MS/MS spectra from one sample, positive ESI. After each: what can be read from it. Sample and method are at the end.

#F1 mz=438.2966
69.0706:41 (C5H9+)|74.0971:120 (C4H12N+)|79.0548:30|96.0813:73 (C6H10N+)|97.0654:31|98.0605:109 (C5H8NO+)|110.0604:105 (C6H8NO+)|114.0917:677 (C6H12NO+)|132.1021:88 (C6H14NO2+)|151.1231:32|152.1071:937 (C9H14NO+)|166.1229:52 (C10H16NO+)|176.1071:275 (C11H14NO+)|193.1338:115 (C11H17N2O+)|194.1177:1000 (C11H16NO2+)|227.1755:144 (C12H23N2O2+)|228.1595:426 (C12H22NO3+)|245.1860:156 (C12H25N2O3+)|306.2176:71|307.2012:42|420.2867:50 (C23H38N3O4+ loss of H2O)|438.2968:107 (C23H40N3O5+ precursor)
ID: Composition C23H40N3O5+; not identified further. Retention 4.9 min.

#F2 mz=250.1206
69.0706:203 (C5H9+)|85.0654:40|105.0470:78 (C5H10Cl+)|111.0444:38|122.0733:150 (C5H13ClN+)|168.1384:39|186.1049:33|204.1151:1000 (C10H19ClNO+ loss of CH2O2)|232.1100:549 (C11H19ClNO2+ loss of H2O)
ID: C11H21ClNO3+; most likely C11H20ClNO3 as [M+H]+. No structure assigned. Likely class: Fatty Acyls. Retention 4.9 min.
Ranked candidates for C11H20ClNO3 [M+H]+: 21% O=C(O)CCCCC(=O)NCCCCCCl (in silico) | 79% something else

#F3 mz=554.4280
96.0813:67 (C6H10N+)|113.1077:43 (C6H13N2+)|114.0917:1000 (C6H12NO+)|131.1181:51 (C6H15N2O+)|209.1650:87 (C12H21N2O+)|226.1916:54 (C12H24N3O+)|227.1755:224 (C12H23N2O2+)|228.1597:161 (C12H22NO3+)|244.2021:79 (C12H26N3O2+)|322.2489:42|339.2757:52 (C18H35N4O2+)|340.2596:106 (C18H34N3O3+)|341.2436:112|357.2860:67|452.3594:39|453.3435:62|454.3274:42|470.3713:43 (C24H48N5O4+ loss of C5H8O)|554.4282:96 (C29H56N5O5+ precursor)
ID: C29H56N5O5+; most likely C29H55N5O5 as [M+H]+. No structure assigned. Retention 5.0 min.

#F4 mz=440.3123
74.0971:206 (C4H12N+)|96.0813:37|112.0760:45 (C6H10NO+)|114.0917:1000 (C6H12NO+)|130.0865:88 (C6H12NO2+)|225.1601:42 (C12H21N2O2+)|226.1440:240 (C12H20NO3+)|227.1754:33|228.1598:36|243.1705:223 (C12H23N2O3+)|338.2433:69|339.2281:151 (C18H31N2O4+)|356.2544:131|440.3123:170 (C23H42N3O5+ precursor)
ID: Composition C23H42N3O5+; not identified further. Retention 5.0 min.

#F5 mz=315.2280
86.0606:90 (C4H8NO+)|101.0602:188 (C5H9O2+)|114.0917:1000 (C6H12NO+)|118.0866:116 (C5H12NO2+)|214.1439:189 (C11H20NO3+)|231.1704:116 (C11H23N2O3+ loss of C5H8O)|315.2296:35 (C16H31N2O4+ precursor)
ID: C16H31N2O4+; most likely C16H30N2O4 as [M+H]+. No structure assigned. Likely class: Fatty Acyls. Retention 5.0 min.

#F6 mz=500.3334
69.0705:93 (C5H9+)|96.0813:73 (C6H10N+)|114.0916:1000 (C6H12NO+)|129.0912:111 (C7H13O2+)|146.1176:157 (C7H16NO2+)|209.1650:53 (C12H21N2O+)|228.1595:165 (C12H22NO3+)|241.1910:52 (C13H25N2O2+)|242.1749:595 (C13H24NO3+)|259.2016:110 (C13H27N2O3+)|341.2437:52 (C18H33N2O4+)|354.2755:33|355.2591:559|372.2859:49 (C19H38N3O4+)|482.3224:59|500.3334:32 (C25H46N3O7+ precursor)
ID: C25H46N3O7+; most likely C25H45N3O7 as [M+H]+. No structure assigned. Likely class: Fatty Acyls. Retention 5.1 min.

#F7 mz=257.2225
57.0706:58 (C4H9+)|60.0815:146 (C3H10N+)|85.0654:44 (C5H9O+)|86.0608:36|111.0808:45 (C7H11O+)|114.0917:1000 (C6H12NO+)|155.0706:43|155.1543:67 (C9H19N2+)|156.1384:725 (C9H18NO+)|170.1539:46 (C10H20NO+ loss of C4H9NO)|173.1650:370 (C9H21N2O+ loss of C5H8O)|257.2229:111 (C14H29N2O2+ precursor)
ID: Composition C14H29N2O2+; not identified further. Retention 5.2 min.

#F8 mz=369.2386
57.0705:33|69.0706:66 (C5H9+)|74.0970:165 (C4H12N+)|81.0699:30|83.0498:78 (C5H7O+)|96.0815:68 (C6H10N+)|97.0651:38|111.0442:56 (C6H7O2+)|114.0916:1000 (C6H12NO+)|119.0855:44 (C9H11+)|121.1012:32|123.0805:35|129.0910:57 (C7H13O2+)|135.0803:32|146.1176:115 (C7H16NO2+)|157.1011:42 (C12H13+)|161.0960:39|171.1165:36|173.0964:32|189.0903:34|199.1116:31|206.1175:83 (C12H16NO2+)|217.1344:70|224.1282:152 (C12H18NO3+)|242.1747:92|285.1810:51 (C14H25N2O4+ loss of C5H8O)|351.2282:65 (C19H31N2O4+ loss of H2O)|369.2374:149 (C19H33N2O5+ precursor)
ID: C19H33N2O5+; most likely C19H32N2O5 as [M+H]+. No structure assigned. Retention 5.2 min.

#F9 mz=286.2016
67.0549:165 (C5H7+)|81.0704:32|109.1016:773 (C8H13+)|114.0917:1000 (C6H12NO+)|121.1013:54 (C9H13+)|132.1019:165 (C6H14NO2+)|137.0963:59 (C9H13O+)|140.1437:58 (C9H18N+)|155.1068:42 (C9H15O2+)|166.1225:65 (C10H16NO+)|167.1066:37|185.1174:32|236.1279:38
ID: Composition C15H28NO4+; not identified further. Retention 5.3 min.

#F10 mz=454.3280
57.0706:57 (C4H9+)|69.0706:32|74.0971:639 (C4H12N+)|96.0813:144 (C6H10N+)|98.0971:32|114.0917:434 (C6H12NO+)|126.0917:130 (C7H12NO+)|132.1019:39|182.1543:48 (C11H20NO+)|192.1385:547 (C12H18NO+)|209.1651:230 (C12H21N2O+)|210.1491:1000 (C12H20NO2+)|227.1754:65 (C12H23N2O2+)|228.1597:426 (C12H22NO3+)|239.1394:32|245.1863:97 (C12H25N2O3+)|322.2490:84 (C18H32N3O2+)|323.2340:37|436.3181:58 (C24H42N3O4+ loss of H2O)|454.3289:267 (C24H44N3O5+ precursor)
ID: Composition C24H44N3O5+; not identified further. Retention 5.4 min.

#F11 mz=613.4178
69.0706:85 (C5H9+)|96.0813:93 (C6H10N+)|114.0917:1000 (C6H12NO+)|129.0913:83 (C7H13O2+)|146.1176:101 (C7H16NO2+)|209.1651:109 (C12H21N2O+)|227.1759:60 (C12H23N2O2+)|228.1597:223 (C12H22NO3+)|241.1913:44 (C13H25N2O2+)|242.1751:470 (C13H24NO3+)|259.2018:112 (C13H27N2O3+)|322.2481:33|341.2439:80 (C18H33N2O4+)|354.2758:66 (C19H36N3O3+)|355.2595:288 (C19H35N2O4+)|372.2859:100 (C19H38N3O4+)|468.3441:297 (C25H46N3O5+)|485.3699:39|595.4077:56 (C31H55N4O7+ loss of H2O)|613.4191:53 (C31H57N4O8+ precursor)
ID: C31H57N4O8+; most likely C31H56N4O8 as [M+H]+. No structure assigned. Likely class: Fatty Acyls. Retention 5.4 min.

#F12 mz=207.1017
91.0544:43 (C7H7+)|95.0859:31 (C7H11+)|105.0703:120 (C8H9+)|107.0857:38 (C8H11+)|117.0703:192 (C9H9+ loss of C3H6O3)|119.0858:178 (C9H11+ loss of C3H4O3)|121.1011:41 (C9H13+ loss of C3H2O3)|123.0803:41 (C8H11O+ loss of C4H4O2)|133.0648:56 (C9H9O+ loss of C3H6O2)|133.1014:182 (C10H13+ loss of C2H2O3)|137.0595:47|137.0956:37 (C9H13O+ loss of C3H2O2)|143.0857:58 (C11H11+ loss of CH2O2 + H2O)|145.1012:139 (C11H13+ loss of CH2O3)|147.0813:49 (C10H11O+ loss of C2H4O2)|147.1169:71|149.0959:41 (C10H13O+ loss of C2H2O2)|159.0808:105 (C11H11O+ loss of CH4O2)|161.0596:36|161.0963:1000 (C11H13O+ loss of CH2O2)|161.1306:54|171.0798:46|179.1061:31|189.0908:159 (C12H13O2+ loss of H2O)|189.1270:42|207.1008:331 (C12H15O3+ precursor)
ID: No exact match. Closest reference: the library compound, CC(C(=O)O)=C1CCC2(C)CCC(=O)C(C)C2C1=O ([M+H]+ 265.1434), shifted by -58.0419 (-C3H6O). Ion C12H15O3+, neutral C12H14O3. The formula is firmer than the structure. Retention 5.5 min.

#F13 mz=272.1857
67.0549:1000 (C5H7+)|69.0706:120 (C5H9+)|95.0497:250 (C6H7O+)|96.0813:72 (C6H10N+)|97.0654:43 (C6H9O+)|114.0917:561 (C6H12NO+)|127.0756:427 (C7H11O2+)|129.0912:108 (C7H13O2+)|146.1177:386 (C7H16NO2+)|208.1334:89 (C12H18NO2+ loss of C2H8O2)|212.1650:33|240.1594:117 (C13H22NO3+ loss of CH4O)|272.1859:119 (C14H26NO4+ precursor)
ID: Composition C14H26NO4+; not identified further. Retention 5.5 min.

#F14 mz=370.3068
57.0706:34|60.0815:30|74.0971:242 (C4H12N+)|96.0814:42 (C6H10N+)|114.0917:1000 (C6H12NO+)|155.1546:46 (C9H19N2+)|156.1385:549 (C9H18NO+)|170.1541:47 (C10H20NO+)|173.1651:237 (C9H21N2O+)|209.1650:41 (C12H21N2O+)|268.2383:88 (C15H30N3O+)|269.2223:215 (C15H29N2O2+)|286.2491:128 (C15H32N3O2+ loss of C5H8O)|370.3080:110 (C20H40N3O3+ precursor)
ID: C20H40N3O3+; most likely C20H39N3O3 as [M+H]+. No structure assigned. Retention 5.5 min.

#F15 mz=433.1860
57.0706:359 (C4H9+)|74.0970:815|79.0545:324 (C6H7+)|93.0707:370 (C7H9+)|95.0863:279 (C7H11+)|107.0857:291 (C8H11+)|111.0439:280 (C6H7O2+)|119.0853:409 (C9H11+)|121.0649:358 (C8H9O+)|121.1011:340 (C9H13+)|123.0799:377 (C8H11O+)|135.0804:344 (C9H11O+)|145.1014:405 (C11H13+)|147.0808:412 (C10H11O+)|159.0804:409 (C11H11O+)|177.0912:288 (C11H13O2+)|189.0913:320 (C12H13O2+)|203.1066:436 (C13H15O2+)|217.0042:673|217.0300:1000|255.1372:300|267.1381:285 (C18H19O2+)|281.1528:371|299.1295:284 (C18H19O4+)|303.3160:311|351.1559:284|369.1673:421|433.1851:737 (C23H29O8+ precursor)
ID: Composition C23H29O8+; not identified further. Retention 5.6 min.

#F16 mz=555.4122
96.0813:68 (C6H10N+)|113.1077:40|114.0916:1000 (C6H12NO+)|132.1021:36|209.1650:93 (C12H21N2O+)|227.1754:95 (C12H23N2O2+)|228.1595:375 (C12H22NO3+)|245.1860:79 (C12H25N2O3+)|322.2489:47 (C18H32N3O2+)|340.2595:65 (C18H34N3O3+)|341.2435:236 (C18H33N2O4+)|358.2698:85|453.3438:53 (C24H45N4O4+)|454.3276:119 (C24H44N3O5+)|471.3542:48 (C24H47N4O5+ loss of C5H8O)|555.4119:85 (C29H55N4O6+ precursor)
ID: C29H55N4O6+; most likely C29H54N4O6 as [M+H]+. No structure assigned. Retention 5.6 min.
Ranked candidates for C29H54N4O6 [M+H]+: 16% CCCCC(=O)NCCCCCC(=O)NCCCCCC(=O)NCCCCCC(=O)NCCCCCC(=O)O (in silico) | 84% something else

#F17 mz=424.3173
57.0706:51 (C4H9+)|69.0706:43 (C5H9+)|74.0971:584 (C4H12N+)|96.0814:54 (C6H10N+)|113.1075:33|114.0917:1000 (C6H12NO+)|197.1648:35|209.1653:37|227.1752:43 (C12H23N2O2+)|228.1597:329 (C12H22NO3+)|341.2439:166 (C18H33N2O4+ loss of C5H9N)
ID: Best ion formula, uncertain: C23H42N3O4+. Another ion of the same compound would help confirm this. Retention 5.6 min.

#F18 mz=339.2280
69.0706:119 (C5H9+)|74.0973:50 (C4H12N+)|79.0547:32|97.0656:63 (C6H9O+)|98.0604:122 (C5H8NO+)|110.0604:138 (C6H8NO+)|114.0917:316 (C6H12NO+)|129.0910:113 (C7H13O2+)|131.0857:36|146.1176:248 (C7H16NO2+)|152.1071:1000 (C9H14NO+)|166.1230:52 (C10H16NO+)|176.1071:288 (C11H14NO+)|193.1339:82 (C11H17N2O+)|194.1177:890 (C11H16NO2+)|339.2286:130 (C18H31N2O4+ precursor)
ID: Composition C18H31N2O4+; not identified further. Likely class: Fatty Acyls. Retention 5.6 min.

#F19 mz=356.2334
57.0706:110 (C4H9+)|74.0971:1000 (C4H12N+)|114.0917:132 (C6H12NO+)|181.0649:645 (C13H9O+)|238.1229:164 (C16H16NO+)|266.1178:137
ID: Formula only (level 4): C21H29N3O2, [M+H]+. Retention 5.7 min.

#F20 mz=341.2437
56.0502:53 (C3H6N+)|69.0705:41 (C5H9+)|74.0970:31|105.0337:42 (C7H5O+)|109.1015:82 (C8H13+)|114.0916:136 (C6H12NO+)|137.0962:38|153.1390:30|154.1227:1000 (C9H16NO+)|170.1180:33|171.1492:470 (C9H19N2O+)|214.0992:69|305.2209:40|323.2332:30
ID: Composition C18H33N2O4+; not identified further. Retention 5.7 min.

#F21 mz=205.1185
55.0186:34|55.0550:39|59.0373:456|60.0451:59 (C2H6NO+)|72.0451:871 (C3H6NO+)|73.0531:38|79.0548:33|86.0606:1000 (C4H8NO+)|95.0859:32|97.1016:36|98.0603:33|100.0762:128 (C5H10NO+)|107.0858:41|112.0759:57 (C6H10NO+ loss of C2H7NO3)|114.0919:43 (C6H12NO+ loss of C2H5NO3)|129.1151:346|131.0854:46|141.1149:33|145.1014:62|159.0806:40|159.1166:78|187.0757:111|187.1118:33|205.1217:133
ID: C8H17N2O4+; most likely C8H16N2O4 as [M+H]+. No structure assigned. Retention 5.8 min.
Ranked candidates for C8H16N2O4 [M+H]+: 37% (8-amino-8-oxooctyl) nitrate, NC(=O)CCCCCCCO[N+](=O)[O-] | 63% something else

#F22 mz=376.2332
55.0189:41 (C3H3O+)|57.0707:79 (C4H9+)|69.0709:46 (C5H9+)|74.0970:862|89.0603:498 (C4H9O2+)|93.0704:183 (C7H9+)|95.0499:52 (C6H7O+)|114.0915:120|116.1492:45|121.0652:1000 (C8H9O+)|133.0861:299 (C6H13O3+)|145.0648:45 (C10H9O+)|147.0804:56 (C10H11O+)|162.0916:59 (C10H12NO+)|165.0907:300 (C10H13O2+)|193.0517:50|209.1157:60|218.9162:263|330.1758:89|358.1674:78
ID: Composition C18H34NO7+; not identified further. Retention 5.9 min.

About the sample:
Source given for the study: environmental samples
Acquired on: Q Exactive
Material: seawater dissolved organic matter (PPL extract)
Setting: shipboard incubation experiment
Method: LC-MS/MS positive mode, Q Exactive
Project: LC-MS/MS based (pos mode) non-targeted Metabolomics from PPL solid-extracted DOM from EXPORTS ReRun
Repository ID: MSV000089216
